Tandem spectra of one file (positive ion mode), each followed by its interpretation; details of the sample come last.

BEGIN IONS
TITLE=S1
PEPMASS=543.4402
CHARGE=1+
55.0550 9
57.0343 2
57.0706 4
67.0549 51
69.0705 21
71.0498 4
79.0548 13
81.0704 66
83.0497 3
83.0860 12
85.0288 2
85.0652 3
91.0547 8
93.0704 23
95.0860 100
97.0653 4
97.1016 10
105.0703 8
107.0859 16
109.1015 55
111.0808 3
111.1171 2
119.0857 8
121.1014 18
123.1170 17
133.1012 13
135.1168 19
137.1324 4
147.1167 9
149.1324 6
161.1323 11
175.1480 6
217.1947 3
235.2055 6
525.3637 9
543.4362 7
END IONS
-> Composition C35H59O4+; not identified further. Retention time: 1108 s.
Peak formulas, by exact mass: 543.4362 = C35H59O4+ (precursor) | 235.2055 = C16H27O+ | 175.1480 = C13H19+ | 161.1323 = C12H17+ | 149.1324 = C11H17+ | 147.1167 = C11H15+ | 137.1324 = C10H17+ | 135.1168 = C10H15+ | 133.1012 = C10H13+ | 123.1170 = C9H15+ | 119.0857 = C9H11+ | 109.1015 = C8H13+ | 107.0859 = C8H11+ | 105.0703 = C8H9+ | 97.1016 = C7H13+ | 97.0653 = C6H9O+ | 95.0860 = C7H11+ | 93.0704 = C7H9+ | 91.0547 = C7H7+ | 83.0860 = C6H11+ | 81.0704 = C6H9+ | 79.0548 = C6H7+ | 71.0498 = C4H7O+ | 69.0705 = C5H9+ | 67.0549 = C5H7+ | 55.0550 = C4H7+

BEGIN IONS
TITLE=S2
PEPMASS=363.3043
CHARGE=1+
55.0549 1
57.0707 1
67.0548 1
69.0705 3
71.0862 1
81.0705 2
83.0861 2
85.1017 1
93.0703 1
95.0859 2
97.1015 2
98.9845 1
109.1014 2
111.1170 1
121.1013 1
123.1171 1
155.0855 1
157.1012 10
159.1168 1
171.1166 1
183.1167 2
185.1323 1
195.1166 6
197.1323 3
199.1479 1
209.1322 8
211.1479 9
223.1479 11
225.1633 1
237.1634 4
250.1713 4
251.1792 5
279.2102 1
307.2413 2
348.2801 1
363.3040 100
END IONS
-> Composition C27H39+; not identified further. Retention time: 1124 s.
Peak formulas, by exact mass: 363.3040 = C27H39+ (precursor) | 251.1792 = C19H23+ (C8H16 lost) | 250.1713 = C19H22+• | 237.1634 = C18H21+ (C9H18 lost) | 223.1479 = C17H19+ (C10H20 lost) | 211.1479 = C16H19+ (C11H20 lost) | 209.1322 = C16H17+ (C11H22 lost) | 199.1479 = C15H19+ (C12H20 lost) | 197.1323 = C15H17+ (C12H22 lost) | 195.1166 = C15H15+ (C12H24 lost) | 185.1323 = C14H17+ (C13H22 lost) | 183.1167 = C14H15+ (C13H24 lost) | 171.1166 = C13H15+ (C14H24 lost) | 159.1168 = C12H15+ | 157.1012 = C12H13+ | 155.0855 = C12H11+ | 123.1171 = C9H15+ | 111.1170 = C8H15+ | 109.1014 = C8H13+ | 97.1015 = C7H13+ | 95.0859 = C7H11+ | 93.0703 = C7H9+ | 85.1017 = C6H13+ | 83.0861 = C6H11+ | 81.0705 = C6H9+ | 71.0862 = C5H11+ | 69.0705 = C5H9+ | 67.0548 = C5H7+ | 57.0707 = C4H9+ | 55.0549 = C4H7+

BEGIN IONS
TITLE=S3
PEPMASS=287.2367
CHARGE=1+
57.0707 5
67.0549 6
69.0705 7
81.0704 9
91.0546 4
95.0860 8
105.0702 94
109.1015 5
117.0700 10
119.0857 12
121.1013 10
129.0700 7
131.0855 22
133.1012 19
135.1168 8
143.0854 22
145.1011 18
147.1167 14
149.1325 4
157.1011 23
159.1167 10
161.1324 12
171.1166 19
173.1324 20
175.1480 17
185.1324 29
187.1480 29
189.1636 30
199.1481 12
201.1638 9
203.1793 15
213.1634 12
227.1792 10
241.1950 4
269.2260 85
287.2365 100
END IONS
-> Composition C20H31O+; not identified further. Class: Fatty Acyls. Retention time: 1118 s.
Peak formulas, by exact mass: 287.2365 = C20H31O+ (precursor) | 241.1950 = C18H25+ (C2H6O lost) | 227.1792 = C17H23+ (C3H8O lost) | 213.1634 = C16H21+ (C4H10O lost) | 203.1793 = C15H23+ (C5H8O lost) | 201.1638 = C15H21+ (C5H10O lost) | 199.1481 = C15H19+ (C5H12O lost) | 189.1636 = C14H21+ (C6H10O lost) | 187.1480 = C14H19+ (C6H12O lost) | 185.1324 = C14H17+ (C6H14O lost) | 175.1480 = C13H19+ (C7H12O lost) | 173.1324 = C13H17+ (C7H14O lost) | 171.1166 = C13H15+ (C7H16O lost) | 161.1324 = C12H17+ (C8H14O lost) | 159.1167 = C12H15+ (C8H16O lost) | 157.1011 = C12H13+ (C8H18O lost) | 149.1325 = C11H17+ (C9H14O lost) | 147.1167 = C11H15+ (C9H16O lost) | 145.1011 = C11H13+ (C9H18O lost) | 143.0854 = C11H11+ (C9H20O lost) | 135.1168 = C10H15+ (C10H16O lost) | 133.1012 = C10H13+ (C10H18O lost) | 131.0855 = C10H11+ (C10H20O lost) | 129.0700 = C10H9+ (C10H22O lost) | 119.0857 = C9H11+ (C11H20O lost) | 117.0700 = C9H9+ (C11H22O lost) | 109.1015 = C8H13+ (C12H18O lost) | 105.0702 = C8H9+ (C12H22O lost) | 95.0860 = C7H11+ (C13H20O lost) | 91.0546 = C7H7+ (C13H24O lost) | 81.0704 = C6H9+ | 69.0705 = C5H9+ | 67.0549 = C5H7+ | 57.0707 = C4H9+

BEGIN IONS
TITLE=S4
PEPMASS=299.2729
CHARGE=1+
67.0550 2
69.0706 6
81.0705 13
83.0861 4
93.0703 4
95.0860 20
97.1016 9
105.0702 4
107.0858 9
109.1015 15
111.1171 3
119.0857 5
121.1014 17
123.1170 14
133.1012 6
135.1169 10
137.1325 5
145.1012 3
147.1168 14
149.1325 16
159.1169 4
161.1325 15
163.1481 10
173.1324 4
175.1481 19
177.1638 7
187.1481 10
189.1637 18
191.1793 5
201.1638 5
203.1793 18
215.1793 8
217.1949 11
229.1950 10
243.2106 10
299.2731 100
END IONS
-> Composition C22H35+; not identified further. Retention time: 1098 s.
Peak formulas, by exact mass: 299.2731 = C22H35+ (precursor) | 243.2106 = C18H27+ (C4H8 lost) | 229.1950 = C17H25+ (C5H10 lost) | 217.1949 = C16H25+ (C6H10 lost) | 215.1793 = C16H23+ (C6H12 lost) | 203.1793 = C15H23+ (C7H12 lost) | 201.1638 = C15H21+ (C7H14 lost) | 191.1793 = C14H23+ (C8H12 lost) | 189.1637 = C14H21+ (C8H14 lost) | 187.1481 = C14H19+ (C8H16 lost) | 177.1638 = C13H21+ (C9H14 lost) | 175.1481 = C13H19+ (C9H16 lost) | 173.1324 = C13H17+ (C9H18 lost) | 163.1481 = C12H19+ (C10H16 lost) | 161.1325 = C12H17+ (C10H18 lost) | 159.1169 = C12H15+ (C10H20 lost) | 149.1325 = C11H17+ (C11H18 lost) | 147.1168 = C11H15+ (C11H20 lost) | 145.1012 = C11H13+ (C11H22 lost) | 137.1325 = C10H17+ (C12H18 lost) | 135.1169 = C10H15+ (C12H20 lost) | 133.1012 = C10H13+ (C12H22 lost) | 123.1170 = C9H15+ (C13H20 lost) | 119.0857 = C9H11+ (C13H24 lost) | 111.1171 = C8H15+ (C14H20 lost) | 109.1015 = C8H13+ (C14H22 lost) | 107.0858 = C8H11+ (C14H24 lost) | 105.0702 = C8H9+ (C14H26 lost) | 97.1016 = C7H13+ | 95.0860 = C7H11+ | 93.0703 = C7H9+ | 83.0861 = C6H11+ | 81.0705 = C6H9+ | 69.0706 = C5H9+ | 67.0550 = C5H7+

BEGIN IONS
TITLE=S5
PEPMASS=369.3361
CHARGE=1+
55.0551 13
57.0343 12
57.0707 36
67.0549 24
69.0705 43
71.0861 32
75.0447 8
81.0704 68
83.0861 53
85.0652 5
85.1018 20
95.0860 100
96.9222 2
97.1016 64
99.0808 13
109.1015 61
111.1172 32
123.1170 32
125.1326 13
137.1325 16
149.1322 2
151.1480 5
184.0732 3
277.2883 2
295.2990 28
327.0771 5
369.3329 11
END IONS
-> Composition C23H45O3+; not identified further. Retention time: 1125 s.
Peak formulas, by exact mass: 369.3329 = C23H45O3+ (precursor) | 151.1480 = C11H19+ | 137.1325 = C10H17+ | 125.1326 = C9H17+ | 123.1170 = C9H15+ | 111.1172 = C8H15+ | 109.1015 = C8H13+ | 99.0808 = C6H11O+ | 97.1016 = C7H13+ | 95.0860 = C7H11+ | 85.1018 = C6H13+ | 85.0652 = C5H9O+ | 83.0861 = C6H11+ | 81.0704 = C6H9+ | 75.0447 = C3H7O2+ | 71.0861 = C5H11+ | 69.0705 = C5H9+ | 67.0549 = C5H7+ | 57.0707 = C4H9+ | 57.0343 = C3H5O+ | 55.0551 = C4H7+

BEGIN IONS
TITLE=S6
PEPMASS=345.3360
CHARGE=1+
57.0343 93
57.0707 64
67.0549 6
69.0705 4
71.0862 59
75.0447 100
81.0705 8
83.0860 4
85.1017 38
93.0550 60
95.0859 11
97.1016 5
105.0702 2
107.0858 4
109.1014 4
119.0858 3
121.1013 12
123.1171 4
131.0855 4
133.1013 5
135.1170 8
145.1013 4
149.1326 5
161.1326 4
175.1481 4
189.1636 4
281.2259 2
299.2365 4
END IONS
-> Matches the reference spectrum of MG O-18:0: C21H44O3, ion [M+H]+. Retention time: 1111 s.
Peak formulas, by exact mass: 123.1171 = C9H15+ | 109.1014 = C8H13+ | 107.0858 = C8H11+ | 97.1016 = C7H13+ | 95.0859 = C7H11+ | 93.0550 = C3H9O3+ | 85.1017 = C6H13+ | 83.0860 = C6H11+ | 81.0705 = C6H9+ | 75.0447 = C3H7O2+ | 71.0862 = C5H11+ | 69.0705 = C5H9+ | 67.0549 = C5H7+ | 57.0707 = C4H9+ | 57.0343 = C3H5O+

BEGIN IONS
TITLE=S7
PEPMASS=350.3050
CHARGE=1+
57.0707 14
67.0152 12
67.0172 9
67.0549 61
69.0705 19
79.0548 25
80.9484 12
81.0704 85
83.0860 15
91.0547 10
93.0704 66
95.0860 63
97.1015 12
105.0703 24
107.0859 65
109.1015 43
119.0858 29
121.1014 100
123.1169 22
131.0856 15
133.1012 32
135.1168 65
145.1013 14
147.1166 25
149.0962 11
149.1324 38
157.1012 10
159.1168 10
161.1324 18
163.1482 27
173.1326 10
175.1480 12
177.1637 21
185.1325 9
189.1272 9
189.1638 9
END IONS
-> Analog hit: rosiptor | C=C1CCC2C(CN)C(C3(C)CCC(O)CC3CO)CCC12C | [M+H]+ | delta +28.0313 | +C2H4. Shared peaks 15, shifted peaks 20. So [M+H]+ of C22H39NO2. The scaffold is a hypothesis. Retention time: 1115 s.
Peak formulas, by exact mass: 189.1638 = C14H21+ (C8H19NO2 lost) | 185.1325 = C14H17+ (C8H23NO2 lost) | 177.1637 = C13H21+ (C9H19NO2 lost) | 175.1480 = C13H19+ (C9H21NO2 lost) | 173.1326 = C13H17+ (C9H23NO2 lost) | 163.1482 = C12H19+ (C10H21NO2 lost) | 161.1324 = C12H17+ (C10H23NO2 lost) | 159.1168 = C12H15+ (C10H25NO2 lost) | 157.1012 = C12H13+ (C10H27NO2 lost) | 149.1324 = C11H17+ | 147.1166 = C11H15+ | 145.1013 = C11H13+ | 135.1168 = C10H15+ | 133.1012 = C10H13+ | 131.0856 = C10H11+ | 123.1169 = C9H15+ | 119.0858 = C9H11+ | 109.1015 = C8H13+ | 107.0859 = C8H11+ | 105.0703 = C8H9+ | 97.1015 = C7H13+ | 95.0860 = C7H11+ | 93.0704 = C7H9+ | 91.0547 = C7H7+ | 83.0860 = C6H11+ | 81.0704 = C6H9+ | 79.0548 = C6H7+ | 69.0705 = C5H9+ | 67.0549 = C5H7+ | 57.0707 = C4H9+

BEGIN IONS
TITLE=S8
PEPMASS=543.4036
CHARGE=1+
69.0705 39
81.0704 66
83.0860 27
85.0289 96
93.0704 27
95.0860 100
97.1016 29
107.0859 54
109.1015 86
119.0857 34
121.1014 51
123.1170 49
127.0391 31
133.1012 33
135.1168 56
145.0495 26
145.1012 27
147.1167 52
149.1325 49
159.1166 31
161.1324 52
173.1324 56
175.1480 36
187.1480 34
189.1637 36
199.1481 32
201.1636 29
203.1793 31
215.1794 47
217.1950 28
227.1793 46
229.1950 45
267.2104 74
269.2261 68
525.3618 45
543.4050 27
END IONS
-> Composition C34H55O5+; not identified further. Retention time: 1101 s.
Peak formulas, by exact mass: 543.4050 = C34H55O5+ (precursor) | 269.2261 = C20H29+ | 267.2104 = C20H27+ | 229.1950 = C17H25+ | 227.1793 = C17H23+ | 217.1950 = C16H25+ | 215.1794 = C16H23+ | 203.1793 = C15H23+ | 201.1636 = C15H21+ | 199.1481 = C15H19+ | 189.1637 = C14H21+ | 187.1480 = C14H19+ | 175.1480 = C13H19+ | 173.1324 = C13H17+ | 161.1324 = C12H17+ | 159.1166 = C12H15+ | 149.1325 = C11H17+ | 147.1167 = C11H15+ | 145.1012 = C11H13+ | 145.0495 = C6H9O4+ | 135.1168 = C10H15+ | 133.1012 = C10H13+ | 127.0391 = C6H7O3+ | 123.1170 = C9H15+ | 119.0857 = C9H11+ | 109.1015 = C8H13+ | 107.0859 = C8H11+ | 97.1016 = C7H13+ | 95.0860 = C7H11+ | 93.0704 = C7H9+ | 85.0289 = C4H5O2+ | 83.0860 = C6H11+ | 81.0704 = C6H9+ | 69.0705 = C5H9+

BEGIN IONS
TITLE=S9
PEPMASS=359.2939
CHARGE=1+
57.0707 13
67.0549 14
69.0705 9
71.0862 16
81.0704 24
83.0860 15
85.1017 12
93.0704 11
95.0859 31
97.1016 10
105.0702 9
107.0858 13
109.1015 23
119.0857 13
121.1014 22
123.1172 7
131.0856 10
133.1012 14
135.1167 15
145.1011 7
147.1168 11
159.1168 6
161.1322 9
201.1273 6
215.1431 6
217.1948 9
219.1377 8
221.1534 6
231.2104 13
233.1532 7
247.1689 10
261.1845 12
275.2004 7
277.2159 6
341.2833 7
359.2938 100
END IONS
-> Composition C24H39O2+; not identified further. Retention time: 1108 s.
Peak formulas, by exact mass: 359.2938 = C24H39O2+ (precursor) | 275.2004 = C18H27O2+ (C6H12 lost) | 247.1689 = C16H23O2+ (C8H16 lost) | 231.2104 = C17H27+ (C7H12O2 lost) | 221.1534 = C14H21O2+ (C10H18 lost) | 219.1377 = C14H19O2+ (C10H20 lost) | 217.1948 = C16H25+ (C8H14O2 lost) | 215.1431 = C15H19O+ (C9H20O lost) | 201.1273 = C14H17O+ (C10H22O lost) | 161.1322 = C12H17+ (C12H22O2 lost) | 159.1168 = C12H15+ | 147.1168 = C11H15+ | 145.1011 = C11H13+ | 135.1167 = C10H15+ | 133.1012 = C10H13+ | 131.0856 = C10H11+ | 123.1172 = C9H15+ | 119.0857 = C9H11+ | 109.1015 = C8H13+ | 107.0858 = C8H11+ | 105.0702 = C8H9+ | 97.1016 = C7H13+ | 95.0859 = C7H11+ | 93.0704 = C7H9+ | 85.1017 = C6H13+ | 83.0860 = C6H11+ | 81.0704 = C6H9+ | 71.0862 = C5H11+ | 69.0705 = C5H9+ | 67.0549 = C5H7+ | 57.0707 = C4H9+

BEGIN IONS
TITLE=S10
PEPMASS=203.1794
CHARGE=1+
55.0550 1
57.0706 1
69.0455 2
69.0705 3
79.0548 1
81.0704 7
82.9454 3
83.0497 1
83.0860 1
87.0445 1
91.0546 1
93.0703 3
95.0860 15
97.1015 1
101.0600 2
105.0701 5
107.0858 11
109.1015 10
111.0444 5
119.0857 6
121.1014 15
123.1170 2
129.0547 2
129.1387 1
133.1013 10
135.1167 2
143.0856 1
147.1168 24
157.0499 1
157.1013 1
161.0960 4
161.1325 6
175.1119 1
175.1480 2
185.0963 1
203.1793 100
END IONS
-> Composition C15H23+; not identified further. Retention time: 1105 s.
Peak formulas, by exact mass: 203.1793 = C15H23+ (precursor) | 175.1480 = C13H19+ (C2H4 lost) | 161.1325 = C12H17+ (C3H6 lost) | 147.1168 = C11H15+ (C4H8 lost) | 135.1167 = C10H15+ (C5H8 lost) | 133.1013 = C10H13+ (C5H10 lost) | 123.1170 = C9H15+ (C6H8 lost) | 119.0857 = C9H11+ (C6H12 lost) | 109.1015 = C8H13+ (C7H10 lost) | 107.0858 = C8H11+ (C7H12 lost) | 105.0701 = C8H9+ (C7H14 lost) | 97.1015 = C7H13+ (C8H10 lost) | 95.0860 = C7H11+ (C8H12 lost) | 93.0703 = C7H9+ (C8H14 lost) | 81.0704 = C6H9+ (C9H14 lost) | 79.0548 = C6H7+ (C9H16 lost) | 69.0705 = C5H9+ (C10H14 lost)

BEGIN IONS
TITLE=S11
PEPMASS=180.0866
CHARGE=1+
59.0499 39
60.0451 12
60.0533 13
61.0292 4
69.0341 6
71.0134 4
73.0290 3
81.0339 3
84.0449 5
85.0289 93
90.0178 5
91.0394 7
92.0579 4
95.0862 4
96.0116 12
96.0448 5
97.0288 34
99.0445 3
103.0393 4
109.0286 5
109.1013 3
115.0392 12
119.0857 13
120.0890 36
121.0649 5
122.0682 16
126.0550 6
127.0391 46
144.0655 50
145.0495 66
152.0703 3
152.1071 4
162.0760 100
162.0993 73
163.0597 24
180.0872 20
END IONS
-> C6H14NO5+; most likely C6H13NO5 as [M+H]+. No structure assigned. Retention time: 1105 s.
Structure candidates for C6H13NO5 [M+H]+, most likely first: Glucosamine, NC1C(O)OC(CO)C(O)C1O, p=12% | 2-amino-3,4,5,6-tetrahydroxyhexanal, NC(C=O)C(O)C(O)C(O)CO, p=9% | Scyllo-inosamine, NC1C(O)C(O)C(O)C(O)C1O, p=8% | Kanosamine, NC(C(O)C=O)C(O)C(O)CO, p=5% | other, p=66%
Peak formulas, by exact mass: 180.0872 = C6H14NO5+ (precursor) | 163.0597 = C6H11O5+ (NH3 lost) | 162.0760 = C6H12NO4+ (H2O lost) | 145.0495 = C6H9O4+ (H2O + NH3 lost) | 144.0655 = C6H10NO3+ (2 H2O lost) | 127.0391 = C6H7O3+ (2 H2O + NH3 lost) | 126.0550 = C6H8NO2+ (3 H2O lost) | 115.0392 = C5H7O3+ (CH7NO2 lost) | 109.0286 = C6H5O2+ (H9NO3 lost) | 97.0288 = C5H5O2+ (CH9NO3 lost) | 96.0448 = C5H6NO+ (CH8O4 lost) | 91.0394 = C3H7O3+ (C3H7NO2 lost) | 90.0178 = C2H4NO3+ (C4H10O2 lost) | 85.0289 = C4H5O2+ (C2H9NO3 lost) | 84.0449 = C4H6NO+ (C2H8O4 lost) | 69.0341 = C4H5O+ (C2H9NO4 lost) | 61.0292 = C2H5O2+ (C4H9NO3 lost) | 60.0451 = C2H6NO+ (C4H8O4 lost) | 59.0499 = C3H7O+ (C3H7NO4 lost)

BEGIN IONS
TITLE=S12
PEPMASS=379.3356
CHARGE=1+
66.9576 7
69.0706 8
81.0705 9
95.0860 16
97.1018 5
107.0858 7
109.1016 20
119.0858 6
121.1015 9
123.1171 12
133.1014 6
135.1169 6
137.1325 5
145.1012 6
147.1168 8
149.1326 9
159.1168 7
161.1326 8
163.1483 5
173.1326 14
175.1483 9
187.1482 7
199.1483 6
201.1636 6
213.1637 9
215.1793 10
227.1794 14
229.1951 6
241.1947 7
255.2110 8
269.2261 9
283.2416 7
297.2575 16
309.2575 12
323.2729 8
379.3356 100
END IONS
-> Composition C28H43+; not identified further. Retention time: 1102 s.
Peak formulas, by exact mass: 379.3356 = C28H43+ (precursor) | 309.2575 = C23H33+ (C5H10 lost) | 297.2575 = C22H33+ (C6H10 lost) | 269.2261 = C20H29+ (C8H14 lost) | 255.2110 = C19H27+ (C9H16 lost) | 241.1947 = C18H25+ (C10H18 lost) | 229.1951 = C17H25+ (C11H18 lost) | 227.1794 = C17H23+ (C11H20 lost) | 215.1793 = C16H23+ (C12H20 lost) | 213.1637 = C16H21+ (C12H22 lost) | 201.1636 = C15H21+ (C13H22 lost) | 199.1483 = C15H19+ (C13H24 lost) | 187.1482 = C14H19+ (C14H24 lost) | 175.1483 = C13H19+ | 173.1326 = C13H17+ | 163.1483 = C12H19+ | 161.1326 = C12H17+ | 159.1168 = C12H15+ | 149.1326 = C11H17+ | 147.1168 = C11H15+ | 145.1012 = C11H13+ | 137.1325 = C10H17+ | 135.1169 = C10H15+ | 133.1014 = C10H13+ | 123.1171 = C9H15+ | 119.0858 = C9H11+ | 109.1016 = C8H13+ | 107.0858 = C8H11+ | 97.1018 = C7H13+ | 95.0860 = C7H11+ | 81.0705 = C6H9+ | 69.0706 = C5H9+

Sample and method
Organism listed for the study: Bathymodiolus antarcticus|1684310
Mass spectrometer: Q Exactive
Preparation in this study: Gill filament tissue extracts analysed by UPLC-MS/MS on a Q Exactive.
Study design: Spatial metabolomics of deep-sea mussel gill tissue hosting intracellular symbiotic bacteria. The UPLC-MS/MS assay profiles gill filament extracts from several Bathymodiolus and related mussel species, alongside blanks.
Material: gill filament
Title: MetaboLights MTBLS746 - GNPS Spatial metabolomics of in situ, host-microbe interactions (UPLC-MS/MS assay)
